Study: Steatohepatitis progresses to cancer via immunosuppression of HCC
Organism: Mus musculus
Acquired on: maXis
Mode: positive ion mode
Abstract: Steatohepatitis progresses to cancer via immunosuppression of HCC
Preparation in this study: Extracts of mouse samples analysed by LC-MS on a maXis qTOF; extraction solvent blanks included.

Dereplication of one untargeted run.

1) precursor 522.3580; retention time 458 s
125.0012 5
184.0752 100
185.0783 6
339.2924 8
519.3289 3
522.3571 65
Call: The ion is C26H53NO7P+.
Peak assignments: 125.0012: C2H6O4P+; 339.2924: C21H39O3+; 522.3571: C26H53NO7P+ (precursor)

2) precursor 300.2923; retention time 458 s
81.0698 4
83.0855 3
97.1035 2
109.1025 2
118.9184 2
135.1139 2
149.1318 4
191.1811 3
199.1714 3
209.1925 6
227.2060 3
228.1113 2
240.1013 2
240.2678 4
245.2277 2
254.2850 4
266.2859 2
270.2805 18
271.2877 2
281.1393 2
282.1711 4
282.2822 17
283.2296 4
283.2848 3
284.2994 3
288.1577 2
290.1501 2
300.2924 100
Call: The ion is C18H38NO2+.
Peak assignments: 81.0698: C6H9+; 83.0855: C6H11+; 109.1025: C8H13+; 149.1318: C11H17+; 199.1714: C12H23O2+; 240.2678: C16H34N+; 254.2850: C17H36N+; 270.2805: C17H36NO+; 282.2822: C18H36NO+; 300.2924: C18H38NO2+ (precursor)

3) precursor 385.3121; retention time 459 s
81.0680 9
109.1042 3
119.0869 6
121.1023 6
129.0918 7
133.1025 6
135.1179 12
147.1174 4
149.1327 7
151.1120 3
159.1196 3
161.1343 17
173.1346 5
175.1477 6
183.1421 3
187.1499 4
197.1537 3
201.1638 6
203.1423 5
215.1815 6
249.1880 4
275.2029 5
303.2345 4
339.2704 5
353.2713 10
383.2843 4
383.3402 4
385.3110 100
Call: The ion is C26H41O2+.
Peak assignments: 119.0869: C9H11+; 121.1023: C9H13+; 129.0918: C7H13O2+; 133.1025: C10H13+; 135.1179: C10H15+; 147.1174: C11H15+; 149.1327: C11H17+; 151.1120: C10H15O+; 161.1343: C12H17+; 173.1346: C13H17+; 175.1477: C13H19+; 187.1499: C14H19+; 197.1537: C12H21O2+; 201.1638: C15H21+; 203.1423: C14H19O+; 215.1815: C16H23+; 249.1880: C16H25O2+; 275.2029: C18H27O2+; 303.2345: C20H31O2+; 339.2704: C24H35O+; 385.3110: C26H41O2+ (precursor)

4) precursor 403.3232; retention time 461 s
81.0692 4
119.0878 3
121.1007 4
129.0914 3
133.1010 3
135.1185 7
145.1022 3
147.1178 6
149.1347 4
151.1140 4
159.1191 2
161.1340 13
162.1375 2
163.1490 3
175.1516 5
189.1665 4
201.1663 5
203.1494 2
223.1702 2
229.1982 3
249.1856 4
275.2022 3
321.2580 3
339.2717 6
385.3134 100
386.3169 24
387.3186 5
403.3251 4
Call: The ion is C26H43O3+.
Peak assignments: 81.0692: C6H9+; 135.1185: C10H15+; 147.1178: C11H15+; 161.1340: C12H17+; 201.1663: C15H21+; 339.2717: C24H35O+; 385.3134: C26H41O2+; 403.3251: C26H43O3+ (precursor)

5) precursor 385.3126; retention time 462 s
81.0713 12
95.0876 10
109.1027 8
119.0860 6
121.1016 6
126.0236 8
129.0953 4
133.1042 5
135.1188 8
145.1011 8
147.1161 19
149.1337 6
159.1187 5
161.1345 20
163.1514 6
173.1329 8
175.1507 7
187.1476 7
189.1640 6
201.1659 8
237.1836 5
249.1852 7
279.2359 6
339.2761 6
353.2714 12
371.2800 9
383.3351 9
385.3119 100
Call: The ion is C26H41O2+.
Peak assignments: 81.0713: C6H9+; 109.1027: C8H13+; 119.0860: C9H11+; 121.1016: C9H13+; 135.1188: C10H15+; 145.1011: C11H13+; 147.1161: C11H15+; 149.1337: C11H17+; 159.1187: C12H15+; 161.1345: C12H17+; 173.1329: C13H17+; 187.1476: C14H19+; 189.1640: C14H21+; 201.1659: C15H21+; 249.1852: C16H25O2+; 385.3119: C26H41O2+ (precursor)

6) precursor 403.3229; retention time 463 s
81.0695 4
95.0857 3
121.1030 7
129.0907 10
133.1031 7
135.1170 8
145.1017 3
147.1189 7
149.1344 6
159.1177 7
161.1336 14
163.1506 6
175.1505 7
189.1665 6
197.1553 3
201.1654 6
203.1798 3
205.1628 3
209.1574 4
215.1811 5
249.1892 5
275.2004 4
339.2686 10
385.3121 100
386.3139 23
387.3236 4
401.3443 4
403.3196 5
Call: The ion is C26H43O3+.
Peak assignments: 81.0695: C6H9+; 121.1030: C9H13+; 129.0907: C7H13O2+; 133.1031: C10H13+; 135.1170: C10H15+; 147.1189: C11H15+; 149.1344: C11H17+; 159.1177: C12H15+; 161.1336: C12H17+; 201.1654: C15H21+; 215.1811: C16H23+; 275.2004: C18H27O2+; 339.2686: C24H35O+; 385.3121: C26H41O2+; 403.3196: C26H43O3+ (precursor)

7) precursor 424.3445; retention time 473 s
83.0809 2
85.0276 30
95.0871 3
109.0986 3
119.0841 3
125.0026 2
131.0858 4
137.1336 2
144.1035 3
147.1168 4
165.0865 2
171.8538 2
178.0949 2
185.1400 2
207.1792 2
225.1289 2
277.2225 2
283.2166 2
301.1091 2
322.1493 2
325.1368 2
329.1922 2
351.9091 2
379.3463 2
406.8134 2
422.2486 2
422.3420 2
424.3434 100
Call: The ion is C25H46NO4+. Likely class: Fatty Acyls.
Peak assignments: 85.0276: C4H5O2+; 95.0871: C7H11+; 131.0858: C10H11+; 137.1336: C10H17+; 144.1035: C7H14NO2+; 147.1168: C11H15+; 225.1289: C16H17O+; 424.3434: C25H46NO4+ (precursor)

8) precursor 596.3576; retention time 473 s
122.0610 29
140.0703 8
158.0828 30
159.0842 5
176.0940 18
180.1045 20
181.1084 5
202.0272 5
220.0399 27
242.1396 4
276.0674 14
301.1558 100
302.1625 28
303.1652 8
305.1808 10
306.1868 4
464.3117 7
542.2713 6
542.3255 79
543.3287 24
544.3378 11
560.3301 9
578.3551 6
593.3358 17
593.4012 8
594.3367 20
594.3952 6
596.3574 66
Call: Not annotated.

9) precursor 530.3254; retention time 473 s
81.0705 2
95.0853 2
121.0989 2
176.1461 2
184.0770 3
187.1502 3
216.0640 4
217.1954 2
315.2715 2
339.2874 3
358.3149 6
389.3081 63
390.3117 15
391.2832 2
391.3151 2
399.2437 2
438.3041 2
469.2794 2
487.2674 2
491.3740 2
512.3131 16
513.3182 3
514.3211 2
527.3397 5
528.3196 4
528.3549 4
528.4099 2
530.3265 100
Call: The ion is C27H49NO7P+. Likely class: Glycerophospholipids.
Peak assignments: 184.0770: C12H10NO+; 187.1502: C14H19+; 216.0640: C5H15NO6P+; 358.3149: C24H40NO+; 389.3081: C25H41O3+; 512.3131: C27H47NO6P+; 530.3265: C27H49NO7P+ (precursor)

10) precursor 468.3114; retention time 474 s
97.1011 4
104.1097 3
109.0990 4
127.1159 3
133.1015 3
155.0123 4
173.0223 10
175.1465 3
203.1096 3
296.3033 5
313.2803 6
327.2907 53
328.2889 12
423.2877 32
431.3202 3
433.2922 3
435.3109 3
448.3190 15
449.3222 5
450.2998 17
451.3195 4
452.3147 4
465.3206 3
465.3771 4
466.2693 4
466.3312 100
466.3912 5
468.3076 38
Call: [M+H]+ of LPE 17:0, C22H46NO7P (rule-based lipid annotation). The spectrum gives chain length, not branching or attachment site.
Peak assignments: 97.1011: C7H13+; 173.0223: C3H10O6P+; 327.2907: C20H39O3+; 423.2877: C21H44O6P+; 450.2998: C22H45NO6P+; 468.3076: C22H47NO7P+ (precursor)

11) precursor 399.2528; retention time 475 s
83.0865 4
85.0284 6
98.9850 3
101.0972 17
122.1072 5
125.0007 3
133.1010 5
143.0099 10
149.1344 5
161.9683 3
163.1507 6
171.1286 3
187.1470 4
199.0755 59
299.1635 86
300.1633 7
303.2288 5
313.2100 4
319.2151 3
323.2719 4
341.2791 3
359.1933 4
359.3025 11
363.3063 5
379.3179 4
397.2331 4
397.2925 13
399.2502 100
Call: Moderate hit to Tri(butoxyethyl)phosphate, CCCCOCCOP(=O)(OCCOCCCC)OCCOCCCC; C18H39O7P as [M+H]+. The formula is firmer than the structure.
Peak assignments: 83.0865: C6H11+; 98.9850: H4O4P+; 101.0972: C6H13O+; 125.0007: C2H6O4P+; 143.0099: C2H8O5P+; 299.1635: C12H28O6P+; 399.2502: C18H40O7P+ (precursor)

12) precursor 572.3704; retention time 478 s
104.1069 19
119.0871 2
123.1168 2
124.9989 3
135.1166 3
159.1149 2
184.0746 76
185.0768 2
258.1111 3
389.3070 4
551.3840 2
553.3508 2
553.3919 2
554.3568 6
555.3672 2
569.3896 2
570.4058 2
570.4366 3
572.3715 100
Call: Lipid: LPC 22:4 (C30H54NO7P, [M+H]+).
Peak assignments: 104.1069: C5H14NO+; 184.0746: C5H15NO4P+; 258.1111: C8H21NO6P+; 389.3070: C25H41O3+; 572.3715: C30H55NO7P+ (precursor)

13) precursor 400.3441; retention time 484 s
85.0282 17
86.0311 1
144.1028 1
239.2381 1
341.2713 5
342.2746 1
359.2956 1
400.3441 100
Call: CAR 16:0, C23H45NO4, [M+H]+; acylcarnitine by its class-specific fragments.
Peak assignments: 85.0282: C4H5O2+; 144.1028: C7H14NO2+; 341.2713: C20H37O4+; 400.3441: C23H46NO4+ (precursor)

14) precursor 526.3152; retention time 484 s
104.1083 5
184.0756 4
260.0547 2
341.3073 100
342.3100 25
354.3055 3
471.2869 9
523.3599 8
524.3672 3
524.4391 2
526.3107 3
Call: The ion is C24H49NO9P+. Likely class: Glycerophospholipids.
Peak assignments: 104.1083: C5H14NO+; 341.3073: C21H41O3+; 526.3107: C24H49NO9P+ (precursor)

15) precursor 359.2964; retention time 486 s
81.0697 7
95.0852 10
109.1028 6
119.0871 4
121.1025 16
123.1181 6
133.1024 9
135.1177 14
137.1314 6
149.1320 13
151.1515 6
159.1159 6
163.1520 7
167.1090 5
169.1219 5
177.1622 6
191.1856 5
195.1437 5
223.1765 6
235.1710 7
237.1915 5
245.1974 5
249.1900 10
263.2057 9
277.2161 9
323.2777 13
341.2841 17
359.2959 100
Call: The ion is C24H39O2+.
Peak assignments: 81.0697: C6H9+; 95.0852: C7H11+; 109.1028: C8H13+; 119.0871: C9H11+; 121.1025: C9H13+; 123.1181: C9H15+; 133.1024: C10H13+; 135.1177: C10H15+; 149.1320: C11H17+; 169.1219: C10H17O2+; 235.1710: C15H23O2+; 277.2161: C18H29O2+; 341.2841: C24H37O+; 359.2959: C24H39O2+ (precursor)

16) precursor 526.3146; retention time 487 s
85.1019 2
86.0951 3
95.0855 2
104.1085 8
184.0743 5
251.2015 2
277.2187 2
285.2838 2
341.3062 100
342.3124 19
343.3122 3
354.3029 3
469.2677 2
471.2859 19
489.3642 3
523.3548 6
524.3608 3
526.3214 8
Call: The ion is C24H49NO9P+. Likely class: Glycerophospholipids.
Peak assignments: 104.1085: C5H14NO+; 184.0743: C5H15NO4P+; 341.3062: C21H41O3+; 526.3214: C24H49NO9P+ (precursor)

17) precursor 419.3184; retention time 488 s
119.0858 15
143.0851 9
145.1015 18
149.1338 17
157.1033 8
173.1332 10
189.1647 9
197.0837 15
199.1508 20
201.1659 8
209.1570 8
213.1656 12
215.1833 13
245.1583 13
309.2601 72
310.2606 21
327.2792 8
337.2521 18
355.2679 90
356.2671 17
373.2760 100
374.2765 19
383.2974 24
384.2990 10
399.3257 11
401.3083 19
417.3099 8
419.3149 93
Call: Ion C26H43O4+, likely [M+H]+ of C26H42O4; structure open.
Candidates for C26H42O4 [M+H]+, with the chance of each: CCOC(=O)CCC(C)C1CCC2C3CCC4CC(O)CCC4(C)C3CC(=O)C12C (in silico) 10%; none of these 90%
Peak assignments: 119.0858: C9H11+; 143.0851: C11H11+; 145.1015: C11H13+; 149.1338: C11H17+; 173.1332: C13H17+; 189.1647: C14H21+; 201.1659: C15H21+; 213.1656: C16H21+; 309.2601: C23H33+; 337.2521: C24H33O+; 373.2760: C24H37O3+; 383.2974: C26H39O2+; 401.3083: C26H41O3+; 419.3149: C26H43O4+ (precursor)

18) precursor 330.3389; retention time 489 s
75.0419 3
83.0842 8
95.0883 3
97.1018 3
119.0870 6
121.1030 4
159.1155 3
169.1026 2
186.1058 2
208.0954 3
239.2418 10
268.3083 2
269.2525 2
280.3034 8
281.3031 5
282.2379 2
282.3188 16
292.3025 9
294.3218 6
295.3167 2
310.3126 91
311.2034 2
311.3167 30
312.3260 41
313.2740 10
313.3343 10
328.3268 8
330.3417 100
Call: No annotation.

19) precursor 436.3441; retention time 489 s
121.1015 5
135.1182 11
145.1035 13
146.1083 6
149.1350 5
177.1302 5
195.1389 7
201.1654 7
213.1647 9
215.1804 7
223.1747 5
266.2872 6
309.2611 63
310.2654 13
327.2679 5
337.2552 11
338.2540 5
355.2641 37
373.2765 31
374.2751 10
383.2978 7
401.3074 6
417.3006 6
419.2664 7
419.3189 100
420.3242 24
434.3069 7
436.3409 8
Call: The ion is C26H46NO4+. Likely class: Steroids and steroid derivatives.
Peak assignments: 121.1015: C9H13+; 135.1182: C10H15+; 195.1389: C12H19O2+; 201.1654: C15H21+; 213.1647: C16H21+; 215.1804: C16H23+; 266.2872: C18H36N+; 309.2611: C23H33+; 327.2679: C23H35O+; 337.2552: C24H33O+; 355.2641: C24H35O2+; 373.2765: C24H37O3+; 383.2978: C26H39O2+; 401.3074: C26H41O3+; 419.3189: C26H43O4+; 436.3409: C26H46NO4+ (precursor)

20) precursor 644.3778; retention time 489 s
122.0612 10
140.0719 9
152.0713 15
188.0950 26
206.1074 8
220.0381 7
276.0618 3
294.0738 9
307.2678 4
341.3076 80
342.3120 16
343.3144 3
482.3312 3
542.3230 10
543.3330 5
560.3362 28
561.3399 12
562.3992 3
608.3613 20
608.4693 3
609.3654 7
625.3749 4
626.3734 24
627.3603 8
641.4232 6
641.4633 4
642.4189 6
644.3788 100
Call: Ion C29H59NO12P+, likely [M+H]+ of C29H58NO12P; structure open.
Candidates for C29H58NO12P [M+H]+, with the chance of each: CCCCCCCCCCCCCCCCCC(=O)OCC(O)COP(=O)(O)OCCNCC1(O)OCC(O)C(O)C1O 32%; CCCCCCCCCCCCCCCCCC(=O)OC(CO)COP(=O)(O)OCCNCC1(O)OCC(O)C(O)C1O 17%; none of these 51%
Peak assignments: 122.0612: C7H8NO+; 140.0719: C7H10NO2+; 152.0713: C8H10NO2+; 220.0381: C7H11NO5P+; 294.0738: C10H17NO7P+; 341.3076: C21H41O3+; 543.3330: C25H52O10P+; 560.3362: C28H51NO8P+; 608.3613: C29H55NO10P+; 626.3734: C29H57NO11P+; 644.3788: C29H59NO12P+ (precursor)
